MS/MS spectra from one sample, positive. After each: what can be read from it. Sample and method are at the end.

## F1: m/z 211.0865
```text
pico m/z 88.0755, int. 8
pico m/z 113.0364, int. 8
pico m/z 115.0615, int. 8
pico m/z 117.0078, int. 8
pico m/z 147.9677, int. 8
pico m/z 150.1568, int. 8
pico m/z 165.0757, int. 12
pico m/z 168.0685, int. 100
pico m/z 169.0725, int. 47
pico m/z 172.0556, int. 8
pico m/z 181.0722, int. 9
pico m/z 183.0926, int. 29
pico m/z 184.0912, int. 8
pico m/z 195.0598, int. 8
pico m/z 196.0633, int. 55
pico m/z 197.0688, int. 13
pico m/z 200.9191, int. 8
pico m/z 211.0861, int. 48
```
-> Ion C13H11N2O+, likely [M+H]+ of C13H10N2O; structure open. Estimated probability 0.97. Retention time: 2.0 min.
Possible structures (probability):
  Pyocyanin, C[n+]1c2ccccc2nc2c([O-])cccc21 as [M+H]+: 25%
  1-Methoxyphenazine, COc1cccc2nc3ccccc3nc12 as [M+H]+: 11%
  C[n+]1c2ccccc2nc2cc(O)ccc21 as [M]+: 10%
  not listed: 54%

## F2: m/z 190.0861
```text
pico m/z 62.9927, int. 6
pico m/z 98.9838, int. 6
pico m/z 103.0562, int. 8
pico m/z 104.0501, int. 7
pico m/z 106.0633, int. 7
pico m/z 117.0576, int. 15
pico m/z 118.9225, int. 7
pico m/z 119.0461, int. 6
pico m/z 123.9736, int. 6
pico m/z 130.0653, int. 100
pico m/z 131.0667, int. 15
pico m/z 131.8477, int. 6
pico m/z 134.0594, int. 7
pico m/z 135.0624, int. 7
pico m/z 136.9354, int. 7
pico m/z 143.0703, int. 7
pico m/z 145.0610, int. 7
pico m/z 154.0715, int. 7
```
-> Assigned ions: 134.0594 C8H8NO+, 130.0653 C9H8N+, 104.0501 C7H6N+. Ion C11H12NO2+, likely [M+H]+ of C11H11NO2; structure open. Estimated probability 0.97. Retention time: 4.0 min.

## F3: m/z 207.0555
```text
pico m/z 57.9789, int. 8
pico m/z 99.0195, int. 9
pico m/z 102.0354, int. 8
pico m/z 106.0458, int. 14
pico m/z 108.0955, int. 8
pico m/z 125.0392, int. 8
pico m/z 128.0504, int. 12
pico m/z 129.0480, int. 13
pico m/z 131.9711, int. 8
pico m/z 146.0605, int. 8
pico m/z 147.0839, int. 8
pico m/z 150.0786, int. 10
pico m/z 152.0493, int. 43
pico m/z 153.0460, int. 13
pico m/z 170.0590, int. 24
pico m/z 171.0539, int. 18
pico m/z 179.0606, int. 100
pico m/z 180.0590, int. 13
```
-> Fragments: 179.0606 C12H7N2+, 152.0493 C11H6N+. The ion is C13H7N2O+. Estimated probability 1.00. Retention time: 4.4 min.
Possible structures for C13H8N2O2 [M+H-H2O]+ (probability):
  phenazine-1-carboxylic acid, O=C(O)c1cccc2nc3ccccc3nc12: 30%
  not listed: 70%

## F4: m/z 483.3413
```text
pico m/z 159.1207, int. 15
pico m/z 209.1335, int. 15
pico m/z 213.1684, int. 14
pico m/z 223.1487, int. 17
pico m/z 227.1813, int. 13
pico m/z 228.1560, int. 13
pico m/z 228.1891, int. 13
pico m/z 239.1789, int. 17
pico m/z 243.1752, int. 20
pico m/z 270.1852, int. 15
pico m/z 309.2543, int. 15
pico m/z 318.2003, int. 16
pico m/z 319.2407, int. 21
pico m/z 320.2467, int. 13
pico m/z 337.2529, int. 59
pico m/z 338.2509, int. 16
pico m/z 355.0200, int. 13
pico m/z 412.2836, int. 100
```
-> Main product ions: 412.2836 C26H38NO3+, 337.2529 C24H33O+, 319.2407 C24H31+, 243.1752 C17H23O+, 239.1789 C18H23+, 223.1487 C17H19+. glycocholic acid, CC(CCC(=O)NCC(=O)O)C1CCC2C3C(O)CC4CC(O)CCC4(C)C3CC(O)C12C or a close isomer (C26H43NO6, [M+NH4]+). Class: Steroids and steroid derivatives. Estimated probability 0.98. Retention time: 4.4 min.
Possible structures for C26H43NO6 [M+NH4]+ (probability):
  glycocholic acid, CC(CCC(=O)NCC(=O)O)C1CCC2C3C(O)CC4CC(O)CCC4(C)C3CC(O)C12C: 44%
  CC(CCC(=O)NCC(=O)O)C1CCC2C3(O)CCC4CC(O)CCC4(C)C3CC(O)C12C: 12%
  CC(CCC(=O)NCC(=O)O)C1CCC2C3CC(O)C4CC(O)CCC4(C)C3CC(O)C12C: 10%
  CC(CCC(=O)NCC(=O)O)C1CCC2C3CC(O)C4C(O)CCCC4(C)C3CC(O)C12C: 6%
  not listed: 28%

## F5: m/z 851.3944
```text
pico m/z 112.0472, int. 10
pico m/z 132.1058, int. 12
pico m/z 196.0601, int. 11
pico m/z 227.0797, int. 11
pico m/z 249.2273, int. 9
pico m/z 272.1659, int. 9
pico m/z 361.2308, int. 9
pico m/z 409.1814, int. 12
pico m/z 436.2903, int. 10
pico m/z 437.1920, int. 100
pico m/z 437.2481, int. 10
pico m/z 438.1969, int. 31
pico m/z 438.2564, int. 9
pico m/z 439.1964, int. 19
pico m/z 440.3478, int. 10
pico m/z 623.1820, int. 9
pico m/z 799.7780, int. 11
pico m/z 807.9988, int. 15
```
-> No confident match or formula. Retention time: 5.2 min.

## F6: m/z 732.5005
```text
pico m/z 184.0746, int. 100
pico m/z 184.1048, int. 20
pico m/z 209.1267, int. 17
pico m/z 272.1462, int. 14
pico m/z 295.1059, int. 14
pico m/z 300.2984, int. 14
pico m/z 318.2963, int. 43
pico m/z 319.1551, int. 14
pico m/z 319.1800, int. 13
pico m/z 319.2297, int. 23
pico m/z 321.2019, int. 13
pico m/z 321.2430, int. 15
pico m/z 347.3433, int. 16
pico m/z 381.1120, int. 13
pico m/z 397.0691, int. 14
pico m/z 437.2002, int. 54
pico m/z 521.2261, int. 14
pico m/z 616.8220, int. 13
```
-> ether phosphatidylcholine; PC O-34:8; C42H70NO7P; [M+H]+. Retention time: 5.7 min.

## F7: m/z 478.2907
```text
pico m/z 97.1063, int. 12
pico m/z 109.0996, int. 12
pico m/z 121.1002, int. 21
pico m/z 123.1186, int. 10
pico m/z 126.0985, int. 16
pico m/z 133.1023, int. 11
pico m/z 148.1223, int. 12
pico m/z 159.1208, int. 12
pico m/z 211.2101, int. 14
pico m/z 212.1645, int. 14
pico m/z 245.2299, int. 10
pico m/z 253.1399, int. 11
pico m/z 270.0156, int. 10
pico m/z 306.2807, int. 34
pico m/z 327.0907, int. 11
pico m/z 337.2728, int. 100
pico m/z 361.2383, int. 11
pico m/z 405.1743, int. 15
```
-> Fragments: 337.2728 C21H37O3+, 306.2807 C20H36NO+. Lipid: LPE 18:2 (C23H44NO7P, [M+H]+). The chain is known only by its carbons and double bonds. Retention time: 5.9 min.

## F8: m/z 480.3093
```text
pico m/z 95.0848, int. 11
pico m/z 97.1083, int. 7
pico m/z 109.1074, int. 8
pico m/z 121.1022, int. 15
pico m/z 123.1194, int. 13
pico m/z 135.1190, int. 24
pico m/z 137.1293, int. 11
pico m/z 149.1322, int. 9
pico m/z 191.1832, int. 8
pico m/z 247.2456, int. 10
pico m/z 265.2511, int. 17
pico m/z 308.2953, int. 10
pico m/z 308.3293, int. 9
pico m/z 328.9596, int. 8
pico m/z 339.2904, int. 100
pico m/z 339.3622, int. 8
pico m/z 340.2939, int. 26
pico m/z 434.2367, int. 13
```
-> Assigned ions: 339.2904 C21H39O3+, 265.2511 C18H33O+. Fragments are those of a lysophosphatidylethanolamine. Mass fits LPE 18:1, C23H46NO7P, as [M+H]+. Retention time: 6.2 min.

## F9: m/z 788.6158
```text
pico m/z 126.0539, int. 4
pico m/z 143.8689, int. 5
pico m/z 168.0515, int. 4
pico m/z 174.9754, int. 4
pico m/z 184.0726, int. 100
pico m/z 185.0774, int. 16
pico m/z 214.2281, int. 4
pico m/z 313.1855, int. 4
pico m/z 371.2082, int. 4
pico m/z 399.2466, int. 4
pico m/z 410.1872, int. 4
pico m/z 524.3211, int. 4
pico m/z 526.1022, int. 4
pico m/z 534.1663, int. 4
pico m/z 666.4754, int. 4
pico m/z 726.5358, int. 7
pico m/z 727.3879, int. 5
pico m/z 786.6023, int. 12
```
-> Level 3: PC 36:1 | C44H86NO8P | [M+H]+. Only the total of carbons and double bonds is known. Retention time: 6.6 min.

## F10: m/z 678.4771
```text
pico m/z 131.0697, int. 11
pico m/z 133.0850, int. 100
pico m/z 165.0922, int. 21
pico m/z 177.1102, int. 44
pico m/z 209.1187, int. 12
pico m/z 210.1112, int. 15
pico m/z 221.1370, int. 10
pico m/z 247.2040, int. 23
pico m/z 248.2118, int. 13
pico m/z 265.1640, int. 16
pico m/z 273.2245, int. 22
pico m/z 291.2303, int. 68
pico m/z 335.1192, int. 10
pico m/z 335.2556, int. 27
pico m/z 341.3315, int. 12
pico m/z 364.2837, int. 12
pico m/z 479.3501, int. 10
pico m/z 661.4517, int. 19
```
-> Fragments: 335.2556 C21H35O3+, 291.2303 C19H31O2+, 133.0850 C6H13O3+. Ion C35H68NO11+, likely [M+NH4]+ of C35H64O11; structure open. Estimated probability 0.98. Retention time: 6.7 min.
Possible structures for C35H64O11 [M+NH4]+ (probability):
  CCCCCCCCCc1ccc(OCCOCCOCCOCCOCCOCCOCCOCCOCCOCCO)cc1: 43%
  CCCCCCCCCc1ccccc1OCCOCCOCCOCCOCCOCCOCCOCCOCCOCCO: 8%
  CC(C)CCCCCCc1ccc(OCCOCCOCCOCCOCCOCCOCCOCCOCCOCCO)cc1: 5%
  CCC(C)CCC(CC)c1ccc(OCCOCCOCCOCCOCCOCCOCCOCCOCCOCCO)cc1: 4%
  CC(C)CC(C)CC(C)c1ccc(OCCOCCOCCOCCOCCOCCOCCOCCOCCOCCO)cc1: 4%
  not listed: 36%

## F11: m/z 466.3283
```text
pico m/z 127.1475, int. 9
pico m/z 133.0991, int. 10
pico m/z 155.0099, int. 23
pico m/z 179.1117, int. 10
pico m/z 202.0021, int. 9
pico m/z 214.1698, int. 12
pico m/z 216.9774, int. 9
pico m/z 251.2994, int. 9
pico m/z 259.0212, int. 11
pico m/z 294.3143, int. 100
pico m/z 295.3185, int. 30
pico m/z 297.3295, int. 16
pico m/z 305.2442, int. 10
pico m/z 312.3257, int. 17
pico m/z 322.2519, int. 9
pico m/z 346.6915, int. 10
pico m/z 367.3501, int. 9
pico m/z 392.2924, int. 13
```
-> Peaks explained: 392.2924 C20H43NO4P+, 312.3257 C20H42NO+, 294.3143 C20H40N+, 155.0099 C3H8O5P+. The ion is C23H49NO6P+. Class: Glycerophospholipids. Estimated probability 0.97. Retention time: 7.1 min.

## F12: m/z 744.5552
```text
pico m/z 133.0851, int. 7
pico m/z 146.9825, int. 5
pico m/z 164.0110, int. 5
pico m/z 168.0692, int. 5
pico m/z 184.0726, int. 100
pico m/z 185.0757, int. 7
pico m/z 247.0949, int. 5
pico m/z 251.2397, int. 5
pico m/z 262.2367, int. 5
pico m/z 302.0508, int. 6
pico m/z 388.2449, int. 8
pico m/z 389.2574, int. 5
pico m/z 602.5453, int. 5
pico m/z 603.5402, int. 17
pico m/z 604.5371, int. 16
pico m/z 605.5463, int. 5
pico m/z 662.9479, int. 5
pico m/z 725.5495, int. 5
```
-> Fragment formulas: 388.2449 C16H39NO7P+, 262.2367 C14H32NO3+, 184.0726 C5H15NO4P+. The ion is C41H79NO8P+. Class: Glycerophospholipids. Estimated probability 0.90. Retention time: 7.4 min.

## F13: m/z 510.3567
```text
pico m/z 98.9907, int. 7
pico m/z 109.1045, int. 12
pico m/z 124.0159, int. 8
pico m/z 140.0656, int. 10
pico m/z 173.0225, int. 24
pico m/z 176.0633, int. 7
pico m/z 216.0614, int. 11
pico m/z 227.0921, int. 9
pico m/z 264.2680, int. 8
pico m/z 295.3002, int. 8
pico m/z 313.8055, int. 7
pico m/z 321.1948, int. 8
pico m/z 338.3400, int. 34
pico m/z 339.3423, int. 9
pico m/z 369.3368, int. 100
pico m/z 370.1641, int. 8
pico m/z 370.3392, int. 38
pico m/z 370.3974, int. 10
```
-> Assigned ions: 369.3368 C23H45O3+, 338.3400 C22H44NO+, 295.3002 C20H39O+, 264.2680 C18H34N+. The ion is C25H53NO7P+. Estimated probability 0.98. Retention time: 7.5 min.

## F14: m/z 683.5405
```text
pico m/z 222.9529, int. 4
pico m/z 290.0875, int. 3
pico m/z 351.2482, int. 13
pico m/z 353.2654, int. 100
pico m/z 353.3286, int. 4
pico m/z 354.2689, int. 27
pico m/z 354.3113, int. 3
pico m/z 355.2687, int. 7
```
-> Peaks explained: 353.2654 C19H38NaO4+, 351.2482 C19H36NaO4+. The ion is C38H76NaO8+. Estimated probability 0.92. Retention time: 7.7 min.

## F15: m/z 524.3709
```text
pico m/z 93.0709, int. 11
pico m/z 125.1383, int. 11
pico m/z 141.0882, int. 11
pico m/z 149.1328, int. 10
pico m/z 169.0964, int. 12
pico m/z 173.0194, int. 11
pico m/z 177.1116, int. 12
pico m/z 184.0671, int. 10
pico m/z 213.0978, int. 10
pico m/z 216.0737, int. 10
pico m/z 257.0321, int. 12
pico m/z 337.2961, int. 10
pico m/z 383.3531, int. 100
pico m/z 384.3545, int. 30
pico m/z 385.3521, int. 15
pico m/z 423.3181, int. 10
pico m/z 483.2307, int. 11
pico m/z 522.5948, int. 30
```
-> Assigned ions: 383.3531 C24H47O3+, 149.1328 C11H17+. [M+H]+ of LPE 21:0, C26H54NO7P (rule-based lipid annotation). Retention time: 7.8 min.

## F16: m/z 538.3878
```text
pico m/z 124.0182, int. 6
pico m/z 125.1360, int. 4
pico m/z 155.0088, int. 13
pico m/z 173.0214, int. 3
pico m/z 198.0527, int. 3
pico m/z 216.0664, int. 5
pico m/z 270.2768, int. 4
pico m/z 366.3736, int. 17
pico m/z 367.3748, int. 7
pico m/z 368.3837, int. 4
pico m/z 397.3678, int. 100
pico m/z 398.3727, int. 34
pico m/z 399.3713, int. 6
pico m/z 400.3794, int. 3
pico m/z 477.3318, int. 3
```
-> Fragments: 397.3678 C25H49O3+, 366.3736 C24H48NO+. Level 3: LPE 22:0 | C27H56NO7P | [M+H]+. Retention time: 8.2 min.

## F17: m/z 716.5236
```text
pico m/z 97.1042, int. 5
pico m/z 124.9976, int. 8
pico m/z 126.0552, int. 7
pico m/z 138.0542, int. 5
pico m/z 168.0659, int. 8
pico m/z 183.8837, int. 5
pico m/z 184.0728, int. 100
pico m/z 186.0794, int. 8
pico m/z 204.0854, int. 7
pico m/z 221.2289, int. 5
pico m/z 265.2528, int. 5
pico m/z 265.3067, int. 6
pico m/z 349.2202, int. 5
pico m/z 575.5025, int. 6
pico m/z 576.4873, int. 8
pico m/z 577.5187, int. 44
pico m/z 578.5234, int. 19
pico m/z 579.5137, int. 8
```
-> Peaks explained: 577.5187 C37H69O4+, 184.0728 C5H15NO4P+, 168.0659 C8H10NO3+. The ion is C39H75NO8P+. Class: Glycerophospholipids. Estimated probability 0.97. Retention time: 8.5 min.

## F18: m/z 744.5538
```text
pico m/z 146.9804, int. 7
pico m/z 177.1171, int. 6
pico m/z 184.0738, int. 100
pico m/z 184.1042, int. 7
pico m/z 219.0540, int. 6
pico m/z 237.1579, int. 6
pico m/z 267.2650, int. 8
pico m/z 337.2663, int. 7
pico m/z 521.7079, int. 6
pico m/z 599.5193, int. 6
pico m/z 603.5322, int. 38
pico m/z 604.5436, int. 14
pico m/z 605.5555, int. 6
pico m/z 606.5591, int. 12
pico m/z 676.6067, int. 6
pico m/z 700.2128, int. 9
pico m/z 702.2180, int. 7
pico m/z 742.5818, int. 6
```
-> Main product ions: 604.5436 C35H75NO4P+, 603.5322 C39H71O4+, 184.0738 C5H15NO4P+. The ion is C41H79NO8P+. Class: Glycerophospholipids. Estimated probability 0.97. Retention time: 9.6 min.

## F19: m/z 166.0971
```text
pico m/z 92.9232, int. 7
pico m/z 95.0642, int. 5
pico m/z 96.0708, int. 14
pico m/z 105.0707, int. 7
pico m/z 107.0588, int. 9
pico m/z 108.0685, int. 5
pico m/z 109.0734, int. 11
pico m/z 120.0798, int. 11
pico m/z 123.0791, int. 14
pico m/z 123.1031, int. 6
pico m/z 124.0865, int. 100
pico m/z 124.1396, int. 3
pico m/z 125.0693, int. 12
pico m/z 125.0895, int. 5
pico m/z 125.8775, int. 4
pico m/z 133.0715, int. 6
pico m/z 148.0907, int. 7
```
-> Ion C8H12N3O+, likely [M+H]+ of C8H11N3O; structure open. Estimated probability 0.94. Retention time: 11.8 min.
Possible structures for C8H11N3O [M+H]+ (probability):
  CC(=O)Nc1nc(N)ccc1C (in silico): 7%
  CC(=O)Nc1cc(C)cc(N)n1 (in silico): 7%
  CC(=O)Nc1ccc(C)c(N)n1 (in silico): 6%
  not listed: 80%

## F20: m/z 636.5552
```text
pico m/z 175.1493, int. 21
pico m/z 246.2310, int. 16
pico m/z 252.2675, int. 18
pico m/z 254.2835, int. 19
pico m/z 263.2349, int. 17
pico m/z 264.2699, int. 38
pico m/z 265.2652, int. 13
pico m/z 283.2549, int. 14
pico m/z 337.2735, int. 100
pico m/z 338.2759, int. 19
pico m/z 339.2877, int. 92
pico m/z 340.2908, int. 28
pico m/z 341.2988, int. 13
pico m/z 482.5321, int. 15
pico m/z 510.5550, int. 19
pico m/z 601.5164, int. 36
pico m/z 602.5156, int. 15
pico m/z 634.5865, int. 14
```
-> Fragments: 339.2877 C21H39O3+, 337.2735 C21H37O3+, 264.2699 C18H34N+. The ion is C39H74NO5+. Class: Glycerolipids. Estimated probability 0.98. Retention time: 11.9 min.

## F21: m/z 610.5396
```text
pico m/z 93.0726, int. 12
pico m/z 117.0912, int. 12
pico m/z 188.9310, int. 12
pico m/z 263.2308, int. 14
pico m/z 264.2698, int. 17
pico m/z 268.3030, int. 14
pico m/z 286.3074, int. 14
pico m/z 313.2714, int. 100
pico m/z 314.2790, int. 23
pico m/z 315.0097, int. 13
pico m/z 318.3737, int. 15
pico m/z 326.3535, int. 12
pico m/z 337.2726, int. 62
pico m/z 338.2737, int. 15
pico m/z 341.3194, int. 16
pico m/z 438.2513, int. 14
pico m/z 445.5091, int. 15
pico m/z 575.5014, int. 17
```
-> Assigned ions: 337.2726 C21H37O3+, 313.2714 C19H37O3+, 264.2698 C18H34N+. Level 3: DG 16:0_18:2 | C37H68O5 | [M+NH4]+. Retention time: 11.9 min.

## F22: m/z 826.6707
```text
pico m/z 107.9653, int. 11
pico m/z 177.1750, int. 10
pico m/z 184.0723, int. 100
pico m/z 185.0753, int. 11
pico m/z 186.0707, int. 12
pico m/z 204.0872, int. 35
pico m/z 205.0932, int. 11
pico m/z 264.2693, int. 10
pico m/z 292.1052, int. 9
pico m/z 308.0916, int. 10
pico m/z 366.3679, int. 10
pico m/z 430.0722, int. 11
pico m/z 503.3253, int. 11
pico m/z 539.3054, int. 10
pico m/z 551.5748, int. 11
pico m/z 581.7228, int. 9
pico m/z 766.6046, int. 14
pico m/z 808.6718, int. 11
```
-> Fragment formulas: 551.5748 C37H75O2+, 264.2693 C18H34N+, 184.0723 C5H15NO4P+. [M+H]+ of PC O-40:3, C48H92NO7P (rule-based lipid annotation). Retention time: 13.3 min.

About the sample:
Organism listed for the study: Pseudomonas aeruginosa group
MS platform: maXis
Health: cystic fibrosis
Material: sputum culture in artificial CF medium
Setting: pH 7
Title: WinCF pH Experiments
Tags: cystic fibrosis
